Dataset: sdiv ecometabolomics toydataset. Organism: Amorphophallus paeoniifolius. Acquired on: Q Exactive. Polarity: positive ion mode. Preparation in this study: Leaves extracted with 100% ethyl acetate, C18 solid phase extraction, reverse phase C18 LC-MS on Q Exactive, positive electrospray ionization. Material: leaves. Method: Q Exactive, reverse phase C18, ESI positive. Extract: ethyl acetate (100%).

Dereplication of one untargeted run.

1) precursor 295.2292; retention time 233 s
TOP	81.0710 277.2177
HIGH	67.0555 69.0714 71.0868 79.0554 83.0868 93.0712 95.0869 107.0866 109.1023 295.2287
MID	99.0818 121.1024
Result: The ion is C18H31O3+.
Peak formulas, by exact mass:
- 67.0555 C5H7+
- 69.0714 C5H9+
- 71.0868 C5H11+
- 79.0554 C6H7+
- 81.0710 C6H9+
- 83.0868 C6H11+
- 93.0712 C7H9+
- 95.0869 C7H11+
- 99.0818 C6H11O+
- 107.0866 C8H11+
- 109.1023 C8H13+
- 121.1024 C9H13+
- 277.2177 C18H29O2+ (H2O lost)
- 295.2287 precursor

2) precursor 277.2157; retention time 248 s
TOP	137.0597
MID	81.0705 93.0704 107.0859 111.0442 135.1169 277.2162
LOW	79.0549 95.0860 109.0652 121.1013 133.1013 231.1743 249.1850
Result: The ion is C18H29O2+.
Peak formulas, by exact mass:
- 79.0549 C6H7+
- 81.0705 C6H9+
- 93.0704 C7H9+
- 95.0860 C7H11+
- 107.0859 C8H11+
- 109.0652 C7H9O+
- 111.0442 C6H7O2+
- 121.1013 C9H13+
- 133.1013 C10H13+
- 135.1169 C10H15+
- 137.0597 C8H9O2+
- 231.1743 C16H23O+ (C2H6O lost)
- 249.1850 C16H25O2+ (C2H4 lost)
- 277.2162 precursor

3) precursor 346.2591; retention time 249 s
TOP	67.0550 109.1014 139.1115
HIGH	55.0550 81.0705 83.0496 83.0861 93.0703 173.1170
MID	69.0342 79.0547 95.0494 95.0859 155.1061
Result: Likely formula C18H32O5 ([M+NH4]+, ion C18H36NO5+).
Peak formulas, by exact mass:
- 55.0550 C4H7+
- 67.0550 C5H7+
- 69.0342 C4H5O+
- 79.0547 C6H7+
- 81.0705 C6H9+
- 83.0496 C5H7O+
- 83.0861 C6H11+
- 93.0703 C7H9+
- 95.0494 C6H7O+
- 95.0859 C7H11+
- 109.1014 C8H13+
- 139.1115 C9H15O+
- 155.1061 C9H15O2+
- 173.1170 C9H17O3+

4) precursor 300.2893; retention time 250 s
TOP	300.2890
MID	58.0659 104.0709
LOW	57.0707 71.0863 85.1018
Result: The ion is C18H38NO2+.
Ranked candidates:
- 0.06 laurcetium, CCCCCCCCCCCC[N+](C)(C)CC(=O)OCC as [M]+
- 0.04 carboxymethyl-dimethyl-tetradecylazanium, CCCCCCCCCCCCCC[N+](C)(C)CC(=O)O as [M+H]+
- 0.90 other
Peak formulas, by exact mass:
- 57.0707 C4H9+
- 58.0659 C3H8N+
- 71.0863 C5H11+
- 85.1018 C6H13+
- 104.0709 C4H10NO2+
- 300.2890 precursor

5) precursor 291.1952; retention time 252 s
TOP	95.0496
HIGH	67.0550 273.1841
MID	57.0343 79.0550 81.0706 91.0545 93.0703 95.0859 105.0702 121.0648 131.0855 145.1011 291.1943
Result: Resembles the [M+H-H2O]+ spectrum of FA 18:3;O2 (m/z 293.2111); the precursor differs by -H2. That gives C18H27O3+. The link is tentative.
Peak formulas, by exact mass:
- 57.0343 C3H5O+
- 67.0550 C5H7+
- 79.0550 C6H7+
- 81.0706 C6H9+
- 91.0545 C7H7+
- 93.0703 C7H9+
- 95.0496 C6H7O+
- 95.0859 C7H11+
- 105.0702 C8H9+
- 121.0648 C8H9O+
- 131.0855 C10H11+
- 145.1011 C11H13+
- 273.1841 C18H25O2+ (H2O lost)
- 291.1943 precursor

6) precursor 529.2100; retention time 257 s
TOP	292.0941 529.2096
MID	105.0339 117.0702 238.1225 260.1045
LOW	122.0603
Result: Asperphenamate, C32H30N2O4, [M+Na]+, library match (level 2). SMILES O=C(NC(COC(=O)C(Cc1ccccc1)NC(=O)c1ccccc1)Cc1ccccc1)c1ccccc1.
Peak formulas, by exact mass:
- 105.0339 C7H5O+ benzoyl
- 117.0702 C9H9+
- 122.0603 C7H8NO+
- 260.1045 C16H15NNaO+
- 292.0941 C16H15NNaO3+
- 529.2096 precursor

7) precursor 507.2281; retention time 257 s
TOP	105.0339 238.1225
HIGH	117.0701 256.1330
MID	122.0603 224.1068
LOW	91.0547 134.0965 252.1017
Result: Neutral formula C32H30N2O4 ([M+H]+); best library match Asperphenamate, SMILES N(C(=O)c1ccccc1)C(Cc1ccccc1)C(=O)OCC(Cc1ccccc1)NC(=O)c1ccccc1.
Peak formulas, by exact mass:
- 91.0547 C7H7+ benzyl/tropylium
- 105.0339 C7H5O+ benzoyl
- 117.0701 C9H9+
- 122.0603 C7H8NO+
- 134.0965 C9H12N+
- 224.1068 C15H14NO+
- 238.1225 C16H16NO+
- 252.1017 C16H14NO2+
- 256.1330 C16H18NO2+

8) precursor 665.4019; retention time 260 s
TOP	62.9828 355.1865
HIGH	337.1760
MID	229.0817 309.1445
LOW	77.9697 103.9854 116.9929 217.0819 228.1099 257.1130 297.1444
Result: Unassigned.

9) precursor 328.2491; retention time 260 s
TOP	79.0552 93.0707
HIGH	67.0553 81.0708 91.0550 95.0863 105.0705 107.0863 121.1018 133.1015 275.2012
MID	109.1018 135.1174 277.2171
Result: Likely formula C18H30O4 ([M+NH4]+, ion C18H34NO4+).
Peak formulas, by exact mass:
- 67.0553 C5H7+
- 79.0552 C6H7+
- 81.0708 C6H9+
- 91.0550 C7H7+
- 93.0707 C7H9+
- 95.0863 C7H11+
- 105.0705 C8H9+
- 107.0863 C8H11+
- 109.1018 C8H13+
- 121.1018 C9H13+
- 133.1015 C10H13+
- 135.1174 C10H15+
- 275.2012 C18H27O2+ (2 H2O + NH3 lost)

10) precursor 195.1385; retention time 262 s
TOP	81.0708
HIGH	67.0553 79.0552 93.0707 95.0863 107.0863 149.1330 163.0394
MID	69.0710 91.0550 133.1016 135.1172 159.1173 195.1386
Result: The ion is C12H19O2+.
Peak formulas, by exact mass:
- 67.0553 C5H7+
- 69.0710 C5H9+
- 79.0552 C6H7+
- 81.0708 C6H9+
- 91.0550 C7H7+
- 93.0707 C7H9+
- 95.0863 C7H11+
- 107.0863 C8H11+ (C4H8O2 lost)
- 133.1016 C10H13+ (C2H6O2 lost)
- 135.1172 C10H15+ (C2H4O2 lost)
- 149.1330 C11H17+ (CH2O2 lost)
- 159.1173 C12H15+ (2 H2O lost)
- 195.1386 precursor

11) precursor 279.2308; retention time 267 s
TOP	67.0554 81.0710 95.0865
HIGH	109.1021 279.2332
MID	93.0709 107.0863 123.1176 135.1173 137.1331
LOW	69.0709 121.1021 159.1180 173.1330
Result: The ion is C18H31O2+.
Peak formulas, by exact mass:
- 67.0554 C5H7+
- 69.0709 C5H9+
- 81.0710 C6H9+
- 93.0709 C7H9+
- 95.0865 C7H11+
- 107.0863 C8H11+
- 109.1021 C8H13+
- 121.1021 C9H13+
- 123.1176 C9H15+
- 135.1173 C10H15+
- 137.1331 C10H17+
- 279.2332 precursor

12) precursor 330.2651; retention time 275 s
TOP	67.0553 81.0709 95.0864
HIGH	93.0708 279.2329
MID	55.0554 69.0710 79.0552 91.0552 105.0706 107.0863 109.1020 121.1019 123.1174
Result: Likely formula C18H32O4 ([M+NH4]+, ion C18H36NO4+).
Peak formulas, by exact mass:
- 55.0554 C4H7+
- 67.0553 C5H7+
- 69.0710 C5H9+
- 79.0552 C6H7+
- 81.0709 C6H9+
- 91.0552 C7H7+
- 93.0708 C7H9+
- 95.0864 C7H11+
- 105.0706 C8H9+
- 107.0863 C8H11+
- 109.1020 C8H13+
- 121.1019 C9H13+
- 123.1174 C9H15+

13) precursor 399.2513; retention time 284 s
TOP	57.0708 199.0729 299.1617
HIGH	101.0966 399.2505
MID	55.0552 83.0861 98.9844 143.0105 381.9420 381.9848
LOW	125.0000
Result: Best structure, with high confidence: Tri(butoxyethyl)phosphate, CCCCOCCOP(=O)(OCCOCCCC)OCCOCCCC (C18H39O7P, [M+H]+).
Ranked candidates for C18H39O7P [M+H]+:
- 0.96 Tri(butoxyethyl)phosphate, CCCCOCCOP(=O)(OCCOCCCC)OCCOCCCC
- 0.04 other
Peak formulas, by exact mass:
- 55.0552 C4H7+
- 57.0708 C4H9+
- 83.0861 C6H11+
- 98.9844 H4O4P+
- 101.0966 C6H13O+
- 125.0000 C2H6O4P+
- 143.0105 C2H8O5P+
- 199.0729 C6H16O5P+
- 299.1617 C12H28O6P+
- 399.2505 precursor

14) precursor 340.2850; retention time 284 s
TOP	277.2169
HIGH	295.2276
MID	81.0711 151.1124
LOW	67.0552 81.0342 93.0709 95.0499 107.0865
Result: The ion is C20H38NO3+.
Ranked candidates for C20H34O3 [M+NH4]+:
- 0.38 11-(5-pentylfuran-2-yl)undecanoic acid, CCCCCc1ccc(CCCCCCCCCCC(=O)O)o1
- 0.05 CCCc1oc(CCCCCCCCCCC(=O)O)c(C)c1C
- 0.04 ethyl 9-(5-pentylfuran-2-yl)nonanoate, CCCCCc1ccc(CCCCCCCCC(=O)OCC)o1
- 0.53 other
Peak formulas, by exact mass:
- 67.0552 C5H7+
- 81.0342 C5H5O+
- 81.0711 C6H9+
- 93.0709 C7H9+
- 95.0499 C6H7O+
- 107.0865 C8H11+
- 151.1124 C10H15O+
- 277.2169 C18H29O2+ (C2H9NO lost)
- 295.2276 C18H31O3+ (C2H7N lost)

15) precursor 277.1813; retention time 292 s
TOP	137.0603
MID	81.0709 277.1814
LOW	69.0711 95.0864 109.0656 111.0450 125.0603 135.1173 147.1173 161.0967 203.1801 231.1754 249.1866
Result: The ion is C17H25O3+.
Peak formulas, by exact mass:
- 69.0711 C5H9+
- 81.0709 C6H9+
- 95.0864 C7H11+
- 109.0656 C7H9O+
- 111.0450 C6H7O2+
- 125.0603 C7H9O2+
- 135.1173 C10H15+
- 137.0603 C8H9O2+
- 147.1173 C11H15+
- 161.0967 C11H13O+
- 203.1801 C15H23+ (C2H2O3 lost)
- 231.1754 C16H23O+ (CH2O2 lost)
- 249.1866 C16H25O2+ (CO lost)
- 277.1814 precursor

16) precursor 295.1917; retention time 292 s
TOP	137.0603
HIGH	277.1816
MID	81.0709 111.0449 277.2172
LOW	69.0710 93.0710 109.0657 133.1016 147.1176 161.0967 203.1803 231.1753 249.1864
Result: The ion is C17H27O4+.
Peak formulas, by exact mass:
- 69.0710 C5H9+
- 81.0709 C6H9+
- 93.0710 C7H9+
- 109.0657 C7H9O+
- 111.0449 C6H7O2+
- 133.1016 C10H13+
- 137.0603 C8H9O2+
- 147.1176 C11H15+
- 161.0967 C11H13O+
- 203.1803 C15H23+ (C2H4O4 lost)
- 231.1753 C16H23O+ (CH2O2 + H2O lost)
- 249.1864 C16H25O2+ (CH2O2 lost)
- 277.1816 C17H25O3+ (H2O lost)

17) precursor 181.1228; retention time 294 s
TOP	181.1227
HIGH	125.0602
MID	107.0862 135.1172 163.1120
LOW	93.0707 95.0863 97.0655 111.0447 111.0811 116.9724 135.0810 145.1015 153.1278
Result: The ion is C11H17O2+.
Peak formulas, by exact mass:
- 93.0707 C7H9+ (C4H8O2 lost)
- 95.0863 C7H11+ (C4H6O2 lost)
- 97.0655 C6H9O+ (C5H8O lost)
- 107.0862 C8H11+ (C3H6O2 lost)
- 111.0447 C6H7O2+ (C5H10 lost)
- 111.0811 C7H11O+ (C4H6O lost)
- 125.0602 C7H9O2+ (C4H8 lost)
- 135.0810 C9H11O+ (C2H6O lost)
- 135.1172 C10H15+ (CH2O2 lost)
- 145.1015 C11H13+ (2 H2O lost)
- 153.1278 C10H17O+ (CO lost)
- 163.1120 C11H15O+ (H2O lost)
- 181.1227 precursor

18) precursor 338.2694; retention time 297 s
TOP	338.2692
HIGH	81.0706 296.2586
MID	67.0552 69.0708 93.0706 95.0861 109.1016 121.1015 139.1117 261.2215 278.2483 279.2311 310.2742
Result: The ion is C20H36NO3+.
Peak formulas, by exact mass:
- 67.0552 C5H7+
- 69.0708 C5H9+
- 81.0706 C6H9+
- 93.0706 C7H9+
- 95.0861 C7H11+
- 109.1016 C8H13+
- 121.1015 C9H13+
- 139.1117 C9H15O+
- 261.2215 C18H29O+ (C2H7NO2 lost)
- 278.2483 C18H32NO+ (C2H4O2 lost)
- 279.2311 C18H31O2+ (C2H5NO lost)
- 296.2586 C18H34NO2+ (C2H2O lost)
- 310.2742 C19H36NO2+ (CO lost)
- 338.2692 precursor

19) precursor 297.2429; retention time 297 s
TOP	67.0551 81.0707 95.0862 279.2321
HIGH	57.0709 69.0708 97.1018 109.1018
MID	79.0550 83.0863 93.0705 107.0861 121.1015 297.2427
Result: The ion is C18H33O3+.
Peak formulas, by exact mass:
- 57.0709 C4H9+
- 67.0551 C5H7+
- 69.0708 C5H9+
- 79.0550 C6H7+
- 81.0707 C6H9+
- 83.0863 C6H11+
- 93.0705 C7H9+
- 95.0862 C7H11+
- 97.1018 C7H13+
- 107.0861 C8H11+
- 109.1018 C8H13+
- 121.1015 C9H13+
- 279.2321 C18H31O2+ (H2O lost)
- 297.2427 precursor

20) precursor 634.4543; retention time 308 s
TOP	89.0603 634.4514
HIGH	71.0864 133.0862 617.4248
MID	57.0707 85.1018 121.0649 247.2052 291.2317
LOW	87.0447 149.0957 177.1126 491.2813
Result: Formula C33H60O10, ion [M+NH4]+. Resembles Nonoxynol-9 (CCCCCCCCCc1ccc(OCCOCCOCCOCCOCCOCCOCCOCCOCCO)cc1) but not peak for peak; possibly an isomer.
Peak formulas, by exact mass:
- 57.0707 C4H9+
- 71.0864 C5H11+
- 85.1018 C6H13+
- 87.0447 C4H7O2+
- 89.0603 C4H9O2+
- 121.0649 C8H9O+
- 133.0862 C6H13O3+
- 149.0957 C10H13O+
- 177.1126 C8H17O4+
- 247.2052 C17H27O+
- 291.2317 C19H31O2+
- 617.4248 C33H61O10+ (NH3 lost)
- 634.4514 precursor

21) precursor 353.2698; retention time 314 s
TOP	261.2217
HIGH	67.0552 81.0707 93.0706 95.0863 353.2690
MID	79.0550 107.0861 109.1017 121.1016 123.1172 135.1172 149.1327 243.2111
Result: [M+H]+ of MG 18:3, C21H36O4.
Peak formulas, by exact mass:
- 67.0552 C5H7+
- 79.0550 C6H7+
- 81.0707 C6H9+
- 93.0706 C7H9+
- 95.0863 C7H11+
- 107.0861 C8H11+
- 109.1017 C8H13+
- 121.1016 C9H13+
- 123.1172 C9H15+
- 135.1172 C10H15+
- 149.1327 C11H17+
- 243.2111 C18H27+
- 261.2217 C18H29O+ (C3H8O3 lost)
- 353.2690 precursor

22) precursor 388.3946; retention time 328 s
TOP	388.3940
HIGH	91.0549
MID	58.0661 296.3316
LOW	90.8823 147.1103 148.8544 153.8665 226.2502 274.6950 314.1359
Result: [M]+ of C27H50N: N-Benzyldimethylstearyl ammonium, CCCCCCCCCCCCCCCCCC[N+](C)(C)Cc1ccccc1, or an isomer much like it. Class: Benzene and substituted derivatives.
Ranked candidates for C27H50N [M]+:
- 0.96 N-Benzyldimethylstearyl ammonium, CCCCCCCCCCCCCCCCCC[N+](C)(C)Cc1ccccc1
- 0.04 other
Peak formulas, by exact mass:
- 58.0661 C3H8N+
- 91.0549 C7H7+
- 296.3316 C20H42N+ (C7H8 lost)
- 388.3940 precursor

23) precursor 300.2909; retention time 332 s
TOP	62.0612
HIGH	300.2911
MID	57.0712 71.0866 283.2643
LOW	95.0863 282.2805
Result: Putatively Palmitoylethanolamide (C18H37NO2, [M+H]+): C(CC)CCCCCCCCCCCCC(=O)NCCO Lipid shorthand: NAE 16:0. Chain, branch and double-bond positions are not determined.
Peak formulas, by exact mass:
- 57.0712 C4H9+
- 62.0612 C2H8NO+
- 71.0866 C5H11+
- 95.0863 C7H11+
- 282.2805 C18H36NO+ (H2O lost)
- 283.2643 C18H35O2+ (NH3 lost)
- 300.2911 precursor

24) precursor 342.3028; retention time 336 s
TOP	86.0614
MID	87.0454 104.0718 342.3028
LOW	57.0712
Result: GABA-C16:0, C20H39NO3, [M+H]+, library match (level 2). SMILES O=C(O)CCCNC(=O)CCCCCCCCCCCCCCC Alternative with the same formula: N-Stearoylglycine.
Peak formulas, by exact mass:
- 57.0712 C4H9+
- 86.0614 C4H8NO+
- 87.0454 C4H7O2+
- 104.0718 C4H10NO2+
- 342.3028 precursor

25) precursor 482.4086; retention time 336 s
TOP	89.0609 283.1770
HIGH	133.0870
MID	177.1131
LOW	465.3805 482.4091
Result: Likely formula C25H52O7 ([M+NH4]+, ion C25H56NO7+).
Ranked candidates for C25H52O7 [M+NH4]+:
- 0.28 CCCCCCCCCCCCCOCCOCCOCCOCCOCCOCCO
- 0.06 CCCCCCCCCCCC(C)OCCOCCOCCOCCOCCOCCO (in silico)
- 0.66 other
Peak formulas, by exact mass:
- 283.1770 C12H27O7+
- 465.3805 C25H53O7+ (NH3 lost)
- 482.4091 precursor

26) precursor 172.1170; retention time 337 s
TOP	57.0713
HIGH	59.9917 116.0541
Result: Likely formula C9H17NS ([M+H]+, ion C9H18NS+).
Ranked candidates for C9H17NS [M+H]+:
- 0.15 1-isothiocyanato-2,4,4-trimethylpentane, CC(CN=C=S)CC(C)(C)C
- 0.07 CC(C)CCCCCN=C=S (in silico)
- 0.05 1-isothiocyanatooctane, CCCCCCCCN=C=S
- 0.73 other
Peak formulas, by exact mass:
- 57.0713 C4H9+
- 59.9917 CH2NS+
- 116.0541 C5H10NS+ (C4H8 lost)

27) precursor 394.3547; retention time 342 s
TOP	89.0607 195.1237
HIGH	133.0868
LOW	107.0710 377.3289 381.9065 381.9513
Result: Likely formula C21H44O5 ([M+NH4]+, ion C21H48NO5+). Class: Organooxygen compounds.
Ranked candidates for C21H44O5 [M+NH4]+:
- 0.09 2-[2-[2-(2-tridecoxyethoxy)ethoxy]ethoxy]ethanol, CCCCCCCCCCCCCOCCOCCOCCOCCO
- 0.06 2-[2-[2-(2-tridecan-7-yloxyethoxy)ethoxy]ethoxy]ethanol, CCCCCCC(CCCCCC)OCCOCCOCCOCCO
- 0.04 CCCCCCCCCCCC(C)OCCOCCOCCOCCO (in silico)
- 0.81 other
Peak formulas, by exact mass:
- 107.0710 C4H11O3+
- 195.1237 C8H19O5+
- 377.3289 C21H45O5+ (NH3 lost)

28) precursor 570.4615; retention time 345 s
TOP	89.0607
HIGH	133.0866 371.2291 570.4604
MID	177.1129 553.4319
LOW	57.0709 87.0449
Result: Likely formula C29H60O9 ([M+NH4]+, ion C29H64NO9+).
Ranked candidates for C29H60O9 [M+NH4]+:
- 0.26 CCCCCCCCCCCC(C)OCCOCCOCCOCCOCCOCCOCCOCCO
- 0.14 CCCCCCCCCCCCCOCCOCCOCCOCCOCCOCCOCCOCCO
- 0.04 CCCCCCCCCCC(CC)OCCOCCOCCOCCOCCOCCOCCOCCO (in silico)
- 0.03 CCCCCCC(CCCCCC)OCCOCCOCCOCCOCCOCCOCCOCCO (in silico)
- 0.53 other
Peak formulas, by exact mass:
- 57.0709 C4H9+
- 87.0449 C4H7O2+
- 89.0607 C4H9O2+
- 133.0866 C6H13O3+
- 177.1129 C8H17O4+
- 371.2291 C16H35O9+
- 553.4319 C29H61O9+ (NH3 lost)
- 570.4604 precursor

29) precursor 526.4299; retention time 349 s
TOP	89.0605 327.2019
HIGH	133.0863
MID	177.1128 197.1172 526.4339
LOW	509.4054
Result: Likely formula C27H56O8 ([M+NH4]+, ion C27H60NO8+). Class: Organooxygen compounds.
Ranked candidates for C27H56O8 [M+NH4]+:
- 0.19 CCCCCCCCCCCCCOCCOCCOCCOCCOCCOCCOCCO
- 0.10 CCCCCCCCCCCC(C)OCCOCCOCCOCCOCCOCCOCCO (in silico)
- 0.71 other
Peak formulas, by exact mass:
- 197.1172 C11H17O3+
- 327.2019 C14H31O8+
- 509.4054 C27H57O8+ (NH3 lost)
- 526.4339 precursor

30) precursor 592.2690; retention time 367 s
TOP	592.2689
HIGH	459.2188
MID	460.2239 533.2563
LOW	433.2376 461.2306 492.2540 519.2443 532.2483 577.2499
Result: Unknown.

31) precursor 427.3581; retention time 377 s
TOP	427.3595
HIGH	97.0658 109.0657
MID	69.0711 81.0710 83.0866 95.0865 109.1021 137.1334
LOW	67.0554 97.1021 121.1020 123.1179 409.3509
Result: The ion is C29H47O2+.
Peak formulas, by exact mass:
- 67.0554 C5H7+
- 69.0711 C5H9+
- 81.0710 C6H9+
- 83.0866 C6H11+
- 95.0865 C7H11+
- 97.0658 C6H9O+
- 97.1021 C7H13+
- 109.0657 C7H9O+
- 109.1021 C8H13+
- 121.1020 C9H13+
- 123.1179 C9H15+
- 137.1334 C10H17+
- 409.3509 C29H45O+ (H2O lost)
- 427.3595 precursor

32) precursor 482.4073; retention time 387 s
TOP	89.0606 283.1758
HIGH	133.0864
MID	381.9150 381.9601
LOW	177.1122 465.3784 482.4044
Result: Likely formula C25H52O7 ([M+NH4]+, ion C25H56NO7+).
Ranked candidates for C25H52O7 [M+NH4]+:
- 0.28 CCCCCCCCCCCCCOCCOCCOCCOCCOCCOCCO
- 0.06 CCCCCCCCCCCC(C)OCCOCCOCCOCCOCCOCCO (in silico)
- 0.66 other
Peak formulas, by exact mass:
- 283.1758 C12H27O7+
- 465.3784 C25H53O7+ (NH3 lost)
- 482.4044 precursor

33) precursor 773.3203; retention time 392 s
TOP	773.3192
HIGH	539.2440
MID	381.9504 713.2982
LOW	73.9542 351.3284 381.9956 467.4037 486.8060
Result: Unknown.
